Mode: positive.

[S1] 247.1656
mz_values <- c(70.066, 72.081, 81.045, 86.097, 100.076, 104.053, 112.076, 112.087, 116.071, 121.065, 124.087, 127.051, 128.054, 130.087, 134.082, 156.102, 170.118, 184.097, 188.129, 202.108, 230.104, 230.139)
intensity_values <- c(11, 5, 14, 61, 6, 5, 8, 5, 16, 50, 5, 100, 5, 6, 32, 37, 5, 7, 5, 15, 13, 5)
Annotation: Likely formula C11H22N2O4 ([M+H]+, ion C11H23N2O4+). Likely class: Carboxylic acids and derivatives. Elutes at 52 s.
Fragment ions: 230.139: C11H20NO4+ loss of NH3 | 202.108: C9H16NO4+ loss of C2H7N | 188.129: C9H18NO3+ loss of C2H5NO | 184.097: C9H14NO3+ loss of C2H9NO | 170.118: C9H16NO2+ loss of C2H7NO2 | 156.102: C8H14NO2+ loss of C3H9NO2 | 134.082: C5H12NO3+ | 130.087: C6H12NO2+ | 127.051: C5H7N2O2+ | 121.065: C8H9O+ | 116.071: C5H10NO2+ | 112.076: C6H10NO+ | 100.076: C5H10NO+ | 86.097: C5H12N+ | 81.045: C4H5N2+ | 72.081: C4H10N+ | 70.066: C4H8N+

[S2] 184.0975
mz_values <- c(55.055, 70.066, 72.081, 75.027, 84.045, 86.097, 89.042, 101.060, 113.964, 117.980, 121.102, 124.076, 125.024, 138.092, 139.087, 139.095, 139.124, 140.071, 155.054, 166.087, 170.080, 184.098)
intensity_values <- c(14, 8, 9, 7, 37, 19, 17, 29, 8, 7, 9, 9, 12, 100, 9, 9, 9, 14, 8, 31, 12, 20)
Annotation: Ion formula C9H14NO3+; adduct and structure open. Elutes at 38 s.
Fragment ions: 184.098: precursor | 166.087: C9H12NO2+ loss of H2O | 140.071: C7H10NO2+ loss of C2H4O | 138.092: C8H12NO+ loss of CH2O2 | 125.024: C6H5O3+ loss of C3H9N | 124.076: C7H10NO+ loss of C2H4O2 | 101.060: C5H9O2+ loss of C4H5NO | 86.097: C5H12N+ loss of C4H2O3 | 84.045: C4H6NO+ | 72.081: C4H10N+ | 70.066: C4H8N+ | 55.055: C4H7+

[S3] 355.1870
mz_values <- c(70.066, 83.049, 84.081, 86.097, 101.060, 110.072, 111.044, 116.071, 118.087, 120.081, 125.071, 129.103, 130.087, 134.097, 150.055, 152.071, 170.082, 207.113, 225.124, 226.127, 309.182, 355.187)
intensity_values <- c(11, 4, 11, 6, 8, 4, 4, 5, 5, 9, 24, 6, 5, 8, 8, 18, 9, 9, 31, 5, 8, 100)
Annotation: Level 4: C17H26N2O6 | [M+H]+. Elutes at 54 s.
Fragment ions: 355.187: precursor | 309.182: C16H25N2O4+ loss of CH2O2 | 225.124: C11H17N2O3+ | 207.113: C11H15N2O2+ | 170.082: C8H12NO3+ | 152.071: C8H10NO2+ | 150.055: C8H8NO2+ | 134.097: C9H12N+ | 130.087: C6H12NO2+ | 129.103: C6H13N2O+ | 125.071: C6H9N2O+ | 120.081: C8H10N+ | 118.087: C5H12NO2+ | 116.071: C5H10NO2+ | 111.044: C6H7O2+ | 101.060: C5H9O2+ | 86.097: C5H12N+ | 84.081: C5H10N+ | 83.049: C5H7O+ | 70.066: C4H8N+

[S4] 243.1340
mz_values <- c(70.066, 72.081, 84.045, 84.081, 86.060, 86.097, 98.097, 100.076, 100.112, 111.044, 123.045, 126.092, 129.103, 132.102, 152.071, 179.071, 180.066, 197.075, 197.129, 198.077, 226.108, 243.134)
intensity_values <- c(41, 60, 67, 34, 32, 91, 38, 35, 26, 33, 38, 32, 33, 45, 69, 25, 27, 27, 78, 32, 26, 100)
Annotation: Ion formula probably C11H19N2O4+. Elutes at 47 s.
Fragment ions: 243.134: precursor | 226.108: C11H16NO4+ loss of NH3 | 198.077: C9H12NO4+ loss of C2H7N | 197.129: C10H17N2O2+ loss of CH2O2 | 180.066: C9H10NO3+ loss of C2H9NO | 179.071: C10H11O3+ loss of CH8N2O | 152.071: C8H10NO2+ loss of C3H9NO2 | 132.102: C6H14NO2+ | 129.103: C6H13N2O+ | 126.092: C7H12NO+ | 123.045: C7H7O2+ | 111.044: C6H7O2+ | 100.112: C6H14N+ | 100.076: C5H10NO+ | 98.097: C6H12N+ | 86.097: C5H12N+ | 86.060: C4H8NO+ | 84.081: C5H10N+ | 84.045: C4H6NO+ | 72.081: C4H10N+ | 70.066: C4H8N+

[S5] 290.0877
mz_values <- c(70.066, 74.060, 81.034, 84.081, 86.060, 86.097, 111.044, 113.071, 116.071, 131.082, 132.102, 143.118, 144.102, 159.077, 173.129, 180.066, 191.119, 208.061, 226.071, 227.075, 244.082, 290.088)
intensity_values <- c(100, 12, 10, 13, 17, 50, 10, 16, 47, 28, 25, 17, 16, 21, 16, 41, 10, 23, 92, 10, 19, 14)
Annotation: Likely formula C11H15NO8 ([M+H]+, ion C11H16NO8+). Likely class: Carboxylic acids and derivatives. Elutes at 39 s.
Fragment ions: 290.088: precursor | 244.082: C10H14NO6+ loss of CH2O2 | 226.071: C10H12NO5+ loss of CH2O2 + H2O | 208.061: C10H10NO4+ loss of CH6O4 | 180.066: C9H10NO3+ | 144.102: C7H14NO2+ | 116.071: C5H10NO2+ | 111.044: C6H7O2+ | 86.097: C5H12N+ | 86.060: C4H8NO+ | 84.081: C5H10N+ | 81.034: C5H5O+ | 74.060: C3H8NO+ | 70.066: C4H8N+

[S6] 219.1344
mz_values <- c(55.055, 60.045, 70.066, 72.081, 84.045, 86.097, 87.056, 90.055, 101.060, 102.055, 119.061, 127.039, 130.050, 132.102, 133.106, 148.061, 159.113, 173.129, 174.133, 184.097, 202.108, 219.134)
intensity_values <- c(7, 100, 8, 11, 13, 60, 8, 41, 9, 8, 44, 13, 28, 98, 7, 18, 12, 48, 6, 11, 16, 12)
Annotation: Likely formula C9H18N2O4 ([M+H]+, ion C9H19N2O4+). Likely class: Carboxylic acids and derivatives. Elutes at 42 s.
Fragment ions: 219.134: precursor | 202.108: C9H16NO4+ loss of NH3 | 184.097: C9H14NO3+ loss of H2O + NH3 | 173.129: C8H17N2O2+ loss of CH2O2 | 159.113: C7H15N2O2+ loss of C2H4O2 | 148.061: C5H10NO4+ loss of C4H9N | 132.102: C6H14NO2+ loss of C3H5NO2 | 130.050: C5H8NO3+ loss of C4H11NO | 127.039: C6H7O3+ loss of C3H12N2O | 119.061: C7H7N2+ | 102.055: C4H8NO2+ | 101.060: C5H9O2+ | 90.055: C3H8NO2+ | 87.056: C3H7N2O+ | 86.097: C5H12N+ | 84.045: C4H6NO+ | 72.081: C4H10N+ | 70.066: C4H8N+ | 60.045: C2H6NO+ | 55.055: C4H7+

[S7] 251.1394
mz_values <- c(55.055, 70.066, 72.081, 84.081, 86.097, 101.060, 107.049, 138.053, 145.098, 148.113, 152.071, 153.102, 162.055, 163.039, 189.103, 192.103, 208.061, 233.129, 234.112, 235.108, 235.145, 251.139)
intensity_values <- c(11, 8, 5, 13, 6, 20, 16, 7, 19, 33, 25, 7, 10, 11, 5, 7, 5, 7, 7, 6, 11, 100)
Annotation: Ion formula C13H19N2O3+; adduct and structure open. Elutes at 45 s.
Fragment ions: 251.139: precursor | 235.108: C12H15N2O3+ loss of CH4 | 234.112: C13H16NO3+ loss of NH3 | 233.129: C13H17N2O2+ loss of H2O | 192.103: C11H14NO2+ loss of C2H5NO | 189.103: C11H13N2O+ loss of C2H6O2 | 163.039: C9H7O3+ loss of C4H12N2 | 162.055: C9H8NO2+ loss of C4H11NO | 153.102: C8H13N2O+ loss of C5H6O2 | 152.071: C8H10NO2+ loss of C5H9NO | 148.113: C10H14N+ | 145.098: C6H13N2O2+ | 107.049: C7H7O+ | 101.060: C5H9O2+ | 86.097: C5H12N+ | 84.081: C5H10N+ | 72.081: C4H10N+ | 70.066: C4H8N+ | 55.055: C4H7+

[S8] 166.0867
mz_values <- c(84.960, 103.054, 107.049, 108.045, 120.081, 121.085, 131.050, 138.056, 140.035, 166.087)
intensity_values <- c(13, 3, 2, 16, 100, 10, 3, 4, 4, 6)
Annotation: [M+H]+ of C9H11NO2. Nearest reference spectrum Phenylalanine, NC(Cc1ccccc1)C(=O)O; the fit is partial, so an isomer is as likely. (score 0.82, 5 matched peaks) Possibly an in-source product of S2. Elutes at 41 s.
Fragment ions: 166.087: precursor | 131.050: C9H7O+ loss of H2O + NH3 | 120.081: C8H10N+ loss of CH2O2 | 107.049: C7H7O+ loss of C2H5NO | 103.054: C8H7+ loss of CH5NO2

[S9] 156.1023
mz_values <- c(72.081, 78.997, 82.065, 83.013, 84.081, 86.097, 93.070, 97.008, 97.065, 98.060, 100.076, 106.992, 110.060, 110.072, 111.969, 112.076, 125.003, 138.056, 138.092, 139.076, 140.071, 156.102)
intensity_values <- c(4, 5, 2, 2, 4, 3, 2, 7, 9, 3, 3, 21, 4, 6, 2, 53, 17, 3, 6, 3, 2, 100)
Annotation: Ion formula C8H14NO2+; adduct and structure open. Elutes at 52 s.
Candidates for C8H13NO2 [M+H]+, with the chance of each: 2-(7-oxoazepan-2-yl)acetaldehyde, O=CCC1CCCCC(=O)N1 (7%) | 2-[(2S,4S)-4-methyl-6-oxopiperidin-2-yl]acetaldehyde, CC1CC(=O)NC(CC=O)C1 (4%) | not listed (89%)
Fragment ions: 156.102: precursor | 139.076: C8H11O2+ loss of NH3 | 138.092: C8H12NO+ loss of H2O | 112.076: C6H10NO+ loss of C2H4O | 110.060: C6H8NO+ loss of C2H6O | 100.076: C5H10NO+ loss of C3H4O | 98.060: C5H8NO+ loss of C3H6O | 97.065: C6H9O+ loss of C2H5NO | 93.070: C7H9+ loss of CH5NO2 | 86.097: C5H12N+ loss of C3H2O2 | 84.081: C5H10N+ loss of C3H4O2 | 82.065: C5H8N+ loss of C3H6O2 | 72.081: C4H10N+ loss of C4H4O2

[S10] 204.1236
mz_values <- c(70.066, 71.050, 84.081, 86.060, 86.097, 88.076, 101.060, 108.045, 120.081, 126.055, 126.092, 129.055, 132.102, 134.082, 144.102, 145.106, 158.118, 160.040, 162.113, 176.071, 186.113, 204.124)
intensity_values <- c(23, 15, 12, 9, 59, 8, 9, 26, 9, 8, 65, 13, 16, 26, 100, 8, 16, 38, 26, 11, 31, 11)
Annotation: Ion formula C9H18NO4+; adduct and structure open. Likely class: Carboxylic acids and derivatives. Elutes at 44 s.
Fragment ions: 204.124: precursor | 186.113: C9H16NO3+ loss of H2O | 162.113: C7H16NO3+ loss of C2H2O | 158.118: C8H16NO2+ loss of CH2O2 | 144.102: C7H14NO2+ loss of C2H4O2 | 134.082: C5H12NO3+ loss of C4H6O | 132.102: C6H14NO2+ loss of C3H4O2 | 129.055: C6H9O3+ loss of C3H9NO | 126.092: C7H12NO+ loss of C2H6O3 | 126.055: C6H8NO2+ loss of C3H10O2 | 120.081: C8H10N+ loss of CH8O4 | 108.045: C6H6NO+ loss of C3H12O3 | 101.060: C5H9O2+ | 88.076: C4H10NO+ | 86.097: C5H12N+ | 86.060: C4H8NO+ | 84.081: C5H10N+ | 71.050: C4H7O+ | 70.066: C4H8N+

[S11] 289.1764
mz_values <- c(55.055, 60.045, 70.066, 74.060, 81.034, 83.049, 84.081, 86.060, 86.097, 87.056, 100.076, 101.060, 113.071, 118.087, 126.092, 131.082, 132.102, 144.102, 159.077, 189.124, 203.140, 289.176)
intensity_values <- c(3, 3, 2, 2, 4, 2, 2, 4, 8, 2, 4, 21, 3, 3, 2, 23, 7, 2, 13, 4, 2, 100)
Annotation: Ion formula C13H25N2O5+; adduct and structure open. Likely class: Carboxylic acids and derivatives. Elutes at 49 s.
Fragment ions: 289.176: precursor | 203.140: C9H19N2O3+ loss of C4H6O2 | 189.124: C8H17N2O3+ | 159.077: C6H11N2O3+ | 144.102: C7H14NO2+ | 132.102: C6H14NO2+ | 131.082: C5H11N2O2+ | 126.092: C7H12NO+ | 118.087: C5H12NO2+ | 113.071: C5H9N2O+ | 101.060: C5H9O2+ | 100.076: C5H10NO+ | 87.056: C3H7N2O+ | 86.097: C5H12N+ | 86.060: C4H8NO+ | 84.081: C5H10N+ | 83.049: C5H7O+ | 81.034: C5H5O+ | 74.060: C3H8NO+ | 70.066: C4H8N+ | 60.045: C2H6NO+ | 55.055: C4H7+

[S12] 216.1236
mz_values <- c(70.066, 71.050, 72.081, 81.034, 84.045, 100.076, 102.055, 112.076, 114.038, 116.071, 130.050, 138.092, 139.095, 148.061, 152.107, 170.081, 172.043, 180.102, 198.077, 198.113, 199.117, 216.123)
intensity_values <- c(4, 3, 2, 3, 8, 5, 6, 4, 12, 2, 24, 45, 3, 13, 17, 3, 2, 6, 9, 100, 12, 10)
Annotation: Likely formula C10H17NO4 ([M+H]+, ion C10H18NO4+). Elutes at 43 s.
Candidates for C10H17NO4 [M+H]+, with the chance of each: 2-(cyclopentylamino)pentanedioic acid, O=C(O)CCC(NC1CCCC1)C(=O)O (20%) | not listed (80%)
Fragment ions: 216.123: precursor | 198.113: C10H16NO3+ loss of H2O | 180.102: C10H14NO2+ loss of 2 H2O | 152.107: C9H14NO+ loss of CH2O2 + H2O | 148.061: C5H10NO4+ loss of C5H8 | 138.092: C8H12NO+ loss of C2H6O3 | 130.050: C5H8NO3+ loss of C5H10O | 112.076: C6H10NO+ | 102.055: C4H8NO2+ | 100.076: C5H10NO+ | 84.045: C4H6NO+ | 70.066: C4H8N+

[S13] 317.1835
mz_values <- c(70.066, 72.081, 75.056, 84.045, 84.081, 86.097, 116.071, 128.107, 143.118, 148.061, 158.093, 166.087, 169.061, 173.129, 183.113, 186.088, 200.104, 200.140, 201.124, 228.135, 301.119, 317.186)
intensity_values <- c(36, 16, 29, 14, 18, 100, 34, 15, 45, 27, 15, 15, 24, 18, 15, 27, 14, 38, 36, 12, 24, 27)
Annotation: Likely formula C13H24N4O5 ([M+H]+, ion C13H25N4O5+). Elutes at 38 s.
Fragment ions: 317.186: precursor | 228.135: C10H18N3O3+ loss of C3H7NO2 | 201.124: C9H17N2O3+ | 200.140: C9H18N3O2+ | 200.104: C8H14N3O3+ | 186.088: C7H12N3O3+ | 183.113: C9H15N2O2+ | 173.129: C8H17N2O2+ | 169.061: C7H9N2O3+ | 166.087: C9H12NO2+ | 158.093: C6H12N3O2+ | 148.061: C5H10NO4+ | 143.118: C7H15N2O+ | 128.107: C7H14NO+ | 116.071: C5H10NO2+ | 86.097: C5H12N+ | 84.081: C5H10N+ | 84.045: C4H6NO+ | 75.056: C2H7N2O+ | 72.081: C4H10N+ | 70.066: C4H8N+

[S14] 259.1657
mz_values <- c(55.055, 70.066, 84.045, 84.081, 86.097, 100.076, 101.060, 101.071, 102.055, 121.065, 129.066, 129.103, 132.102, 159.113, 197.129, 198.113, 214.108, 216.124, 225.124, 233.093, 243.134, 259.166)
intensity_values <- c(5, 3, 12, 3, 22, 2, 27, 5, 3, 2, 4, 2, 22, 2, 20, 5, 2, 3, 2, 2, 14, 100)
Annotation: Ion formula C12H23N2O4+; adduct and structure open. Likely class: Carboxylic acids and derivatives. Elutes at 44 s.
Fragment ions: 259.166: precursor | 243.134: C11H19N2O4+ loss of CH4 | 225.124: C11H17N2O3+ loss of CH6O | 216.124: C10H18NO4+ loss of C2H5N | 214.108: C10H16NO4+ loss of C2H7N | 198.113: C10H16NO3+ loss of C2H7NO | 197.129: C10H17N2O2+ loss of C2H6O2 | 159.113: C7H15N2O2+ | 132.102: C6H14NO2+ | 129.103: C6H13N2O+ | 129.066: C5H9N2O2+ | 121.065: C8H9O+ | 102.055: C4H8NO2+ | 101.071: C4H9N2O+ | 101.060: C5H9O2+ | 100.076: C5H10NO+ | 86.097: C5H12N+ | 84.081: C5H10N+ | 84.045: C4H6NO+ | 70.066: C4H8N+ | 55.055: C4H7+

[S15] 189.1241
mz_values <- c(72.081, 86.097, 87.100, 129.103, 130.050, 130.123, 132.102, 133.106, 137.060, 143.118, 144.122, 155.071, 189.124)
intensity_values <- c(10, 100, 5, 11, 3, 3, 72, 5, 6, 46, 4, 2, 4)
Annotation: Likely formula C8H16N2O3 ([M+H]+, ion C8H17N2O3+). Likely class: Carboxylic acids and derivatives. Elutes at 42 s.
Candidates for C8H16N2O3 [M+H]+, with the chance of each: Gly-Ile, CCC(C)C(NC(=O)CN)C(=O)O (14%) | Gly-Leu, CC(C)CC(NC(=O)CN)C(=O)O (7%) | not listed (79%)
Fragment ions: 189.124: precursor | 143.118: C7H15N2O+ loss of CH2O2 | 132.102: C6H14NO2+ loss of C2H3NO | 129.103: C6H13N2O+ loss of C2H4O2 | 86.097: C5H12N+ | 72.081: C4H10N+

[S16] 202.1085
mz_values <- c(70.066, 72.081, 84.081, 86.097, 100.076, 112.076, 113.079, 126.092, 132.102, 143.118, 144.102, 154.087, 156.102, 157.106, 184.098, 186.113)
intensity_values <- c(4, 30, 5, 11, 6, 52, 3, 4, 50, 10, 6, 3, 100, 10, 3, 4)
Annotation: Ion formula C9H16NO4+; adduct and structure open. Likely class: Carboxylic acids and derivatives. Elutes at 46 s.
Fragment ions: 156.102: C8H14NO2+ loss of CH2O2 | 144.102: C7H14NO2+ loss of C2H2O2 | 132.102: C6H14NO2+ loss of C3H2O2 | 112.076: C6H10NO+ loss of C3H6O3 | 100.076: C5H10NO+ | 86.097: C5H12N+ | 84.081: C5H10N+ | 72.081: C4H10N+

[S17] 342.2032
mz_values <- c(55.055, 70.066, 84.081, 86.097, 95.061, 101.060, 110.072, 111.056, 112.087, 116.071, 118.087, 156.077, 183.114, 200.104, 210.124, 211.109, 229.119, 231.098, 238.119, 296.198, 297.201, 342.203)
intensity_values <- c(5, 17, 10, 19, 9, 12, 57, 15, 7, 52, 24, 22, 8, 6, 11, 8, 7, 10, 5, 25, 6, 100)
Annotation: Likely formula C16H27N3O5 ([M+H]+, ion C16H28N3O5+). Elutes at 50 s.
Fragment ions: 342.203: precursor | 296.198: C15H26N3O3+ loss of CH2O2 | 238.119: C11H16N3O3+ | 231.098: C9H15N2O5+ | 229.119: C10H17N2O4+ | 211.109: C10H15N2O3+ | 210.124: C10H16N3O2+ | 200.104: C8H14N3O3+ | 183.114: C9H15N2O2+ | 156.077: C6H10N3O2+ | 118.087: C5H12NO2+ | 116.071: C5H10NO2+ | 112.087: C5H10N3+ | 111.056: C5H7N2O+ | 110.072: C5H8N3+ | 101.060: C5H9O2+ | 95.061: C5H7N2+ | 86.097: C5H12N+ | 84.081: C5H10N+ | 70.066: C4H8N+ | 55.055: C4H7+

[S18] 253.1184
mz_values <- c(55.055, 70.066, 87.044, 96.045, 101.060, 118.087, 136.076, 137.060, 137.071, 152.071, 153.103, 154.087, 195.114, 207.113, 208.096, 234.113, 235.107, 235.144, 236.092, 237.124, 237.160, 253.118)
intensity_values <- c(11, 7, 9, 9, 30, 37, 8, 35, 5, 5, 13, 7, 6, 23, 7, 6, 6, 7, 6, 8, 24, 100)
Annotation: Ion formula C12H17N2O4+; adduct and structure open. Elutes at 38 s.
Fragment ions: 253.118: precursor | 236.092: C12H14NO4+ loss of NH3 | 207.113: C11H15N2O2+ loss of CH2O2 | 195.114: C10H15N2O2+ loss of C2H2O2 | 154.087: C8H12NO2+ loss of C4H5NO2 | 153.103: C8H13N2O+ | 152.071: C8H10NO2+ | 137.071: C7H9N2O+ | 137.060: C8H9O2+ | 136.076: C8H10NO+ | 118.087: C5H12NO2+ | 101.060: C5H9O2+ | 96.045: C5H6NO+ | 87.044: C4H7O2+ | 70.066: C4H8N+ | 55.055: C4H7+

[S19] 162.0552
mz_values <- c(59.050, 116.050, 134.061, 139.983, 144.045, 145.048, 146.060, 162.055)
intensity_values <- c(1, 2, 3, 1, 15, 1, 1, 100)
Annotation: Ion formula C9H8NO2+; adduct and structure open. Elutes at 46 s.
Fragment ions: 162.055: precursor | 144.045: C9H6NO+ loss of H2O | 134.061: C8H8NO+ loss of CO | 116.050: C8H6N+ loss of CH2O2

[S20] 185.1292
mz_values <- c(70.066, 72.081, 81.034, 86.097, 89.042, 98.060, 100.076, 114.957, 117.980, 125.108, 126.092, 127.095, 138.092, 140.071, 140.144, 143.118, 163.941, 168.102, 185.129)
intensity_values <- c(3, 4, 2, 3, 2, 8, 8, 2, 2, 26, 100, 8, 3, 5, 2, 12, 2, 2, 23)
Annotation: Ion formula C9H17N2O2+; adduct and structure open. Elutes at 41 s.
Fragment ions: 185.129: precursor | 143.118: C7H15N2O+ loss of C2H2O | 140.071: C7H10NO2+ loss of C2H7N | 126.092: C7H12NO+ loss of C2H5NO | 125.108: C7H13N2+ loss of C2H4O2 | 100.076: C5H10NO+ loss of C4H7NO | 98.060: C5H8NO+ loss of C4H9NO

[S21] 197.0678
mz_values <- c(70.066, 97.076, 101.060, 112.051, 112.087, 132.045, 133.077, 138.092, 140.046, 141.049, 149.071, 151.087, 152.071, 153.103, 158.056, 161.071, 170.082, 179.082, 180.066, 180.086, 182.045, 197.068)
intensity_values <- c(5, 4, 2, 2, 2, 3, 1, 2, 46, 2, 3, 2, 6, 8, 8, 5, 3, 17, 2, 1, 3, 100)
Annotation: Likely formula C7H8N4O3 ([M+H]+, ion C7H9N4O3+). Elutes at 51 s.
Candidates for C7H8N4O3 [M+H]+, with the chance of each: 1,7-dimethyluric acid, Cn1c(=O)[nH]c2[nH]c(=O)n(C)c2c1=O (28%) | 1,9-dimethyluric acid, Cn1c(=O)[nH]c2c([nH]c(=O)n2C)c1=O (4%) | 1,3-dimethyluric acid, Cn1c(=O)c2[nH]c(=O)[nH]c2n(C)c1=O (4%) | not listed (64%)
Fragment ions: 197.068: precursor | 158.056: C5H8N3O3+ loss of C2HN | 140.046: C5H6N3O2+ loss of C2H3NO | 97.076: C5H9N2+ loss of C2N2O3 | 70.066: C4H8N+

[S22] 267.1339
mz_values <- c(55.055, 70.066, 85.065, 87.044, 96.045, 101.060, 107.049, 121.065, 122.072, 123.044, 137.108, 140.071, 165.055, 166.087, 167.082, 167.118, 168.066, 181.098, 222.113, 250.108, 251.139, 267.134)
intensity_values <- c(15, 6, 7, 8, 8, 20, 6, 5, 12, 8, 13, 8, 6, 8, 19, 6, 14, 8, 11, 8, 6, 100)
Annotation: Ion formula probably C13H19N2O4+. Elutes at 40 s.
Fragment ions: 267.134: precursor | 250.108: C13H16NO4+ loss of NH3 | 222.113: C12H16NO3+ loss of CH3NO | 181.098: C9H13N2O2+ loss of C4H6O2 | 168.066: C8H10NO3+ loss of C5H9NO | 167.118: C9H15N2O+ | 167.082: C8H11N2O2+ | 166.087: C9H12NO2+ | 165.055: C9H9O3+ | 140.071: C7H10NO2+ | 137.108: C8H13N2+ | 123.044: C7H7O2+ | 121.065: C8H9O+ | 107.049: C7H7O+ | 101.060: C5H9O2+ | 96.045: C5H6NO+ | 87.044: C4H7O2+ | 85.065: C5H9O+ | 70.066: C4H8N+ | 55.055: C4H7+

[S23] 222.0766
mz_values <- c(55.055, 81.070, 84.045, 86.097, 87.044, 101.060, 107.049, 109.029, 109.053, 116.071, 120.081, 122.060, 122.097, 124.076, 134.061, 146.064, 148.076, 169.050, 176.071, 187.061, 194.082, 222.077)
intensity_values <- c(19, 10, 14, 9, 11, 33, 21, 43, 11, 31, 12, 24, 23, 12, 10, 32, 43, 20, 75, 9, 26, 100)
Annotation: Ion formula C11H12NO4+; adduct and structure open. Elutes at 52 s.
Fragment ions: 222.077: precursor | 194.082: C10H12NO3+ loss of CO | 176.071: C10H10NO2+ loss of CH2O2 | 169.050: C8H9O4+ loss of C3H3N | 148.076: C9H10NO+ loss of C2H2O3 | 134.061: C8H8NO+ loss of C3H4O3 | 124.076: C7H10NO+ loss of C4H2O3 | 122.097: C8H12N+ loss of C3O4 | 122.060: C7H8NO+ | 120.081: C8H10N+ | 109.053: C6H7NO+• | 109.029: C6H5O2+ | 107.049: C7H7O+ | 101.060: C5H9O2+ | 87.044: C4H7O2+ | 84.045: C4H6NO+ | 81.070: C6H9+ | 55.055: C4H7+

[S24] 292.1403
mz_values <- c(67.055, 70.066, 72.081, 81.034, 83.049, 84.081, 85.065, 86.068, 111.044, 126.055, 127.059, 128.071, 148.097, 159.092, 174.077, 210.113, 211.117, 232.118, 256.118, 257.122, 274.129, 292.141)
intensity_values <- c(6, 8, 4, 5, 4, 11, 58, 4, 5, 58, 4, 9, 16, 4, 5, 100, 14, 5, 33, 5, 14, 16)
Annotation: Likely formula C12H21NO7 ([M+H]+, ion C12H22NO7+). Elutes at 42 s.
Fragment ions: 292.141: precursor | 274.129: C12H20NO6+ loss of H2O | 256.118: C12H18NO5+ loss of 2 H2O | 232.118: C10H18NO5+ loss of C2H4O2 | 210.113: C11H16NO3+ loss of CH6O4 | 174.077: C7H12NO4+ | 148.097: C6H14NO3+ | 128.071: C6H10NO2+ | 126.055: C6H8NO2+ | 111.044: C6H7O2+ | 85.065: C5H9O+ | 84.081: C5H10N+ | 83.049: C5H7O+ | 81.034: C5H5O+ | 70.066: C4H8N+ | 67.055: C5H7+

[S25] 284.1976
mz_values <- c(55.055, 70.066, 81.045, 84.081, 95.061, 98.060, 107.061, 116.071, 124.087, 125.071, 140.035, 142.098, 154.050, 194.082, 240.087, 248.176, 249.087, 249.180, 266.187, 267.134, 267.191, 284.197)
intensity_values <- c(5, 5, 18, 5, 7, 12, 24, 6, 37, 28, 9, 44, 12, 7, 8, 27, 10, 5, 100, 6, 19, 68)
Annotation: Likely formula C14H25N3O3 ([M+H]+, ion C14H26N3O3+). Elutes at 48 s.
Candidates for C14H25N3O3 [M+H]+, with the chance of each: CCCCCC(O)CC(=O)NC(CO)Cc1cnc[nH]1 (in silico) (6%) | O=C(CCCCCCCO)NC(CO)Cc1cnc[nH]1 (in silico) (3%) | CCC(O)CCCCC(=O)NC(CO)Cc1cnc[nH]1 (in silico) (3%) | not listed (88%)
Fragment ions: 284.197: precursor | 266.187: C14H24N3O2+ loss of H2O | 248.176: C14H22N3O+ loss of 2 H2O | 154.050: C7H8NO3+ | 142.098: C6H12N3O+ | 140.035: C6H6NO3+ | 125.071: C6H9N2O+ | 124.087: C6H10N3+ | 116.071: C5H10NO2+ | 107.061: C6H7N2+ | 98.060: C5H8NO+ | 95.061: C5H7N2+ | 84.081: C5H10N+ | 81.045: C4H5N2+ | 70.066: C4H8N+ | 55.055: C4H7+

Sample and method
Species: Homo sapiens
MS platform: Q Exactive
Sample: extract: methanol-water (1:1); method: Q Exactive, C18 reverse phase, positive mode; material: feces; material form: lyophilized; treatment: vegan diet
Dataset: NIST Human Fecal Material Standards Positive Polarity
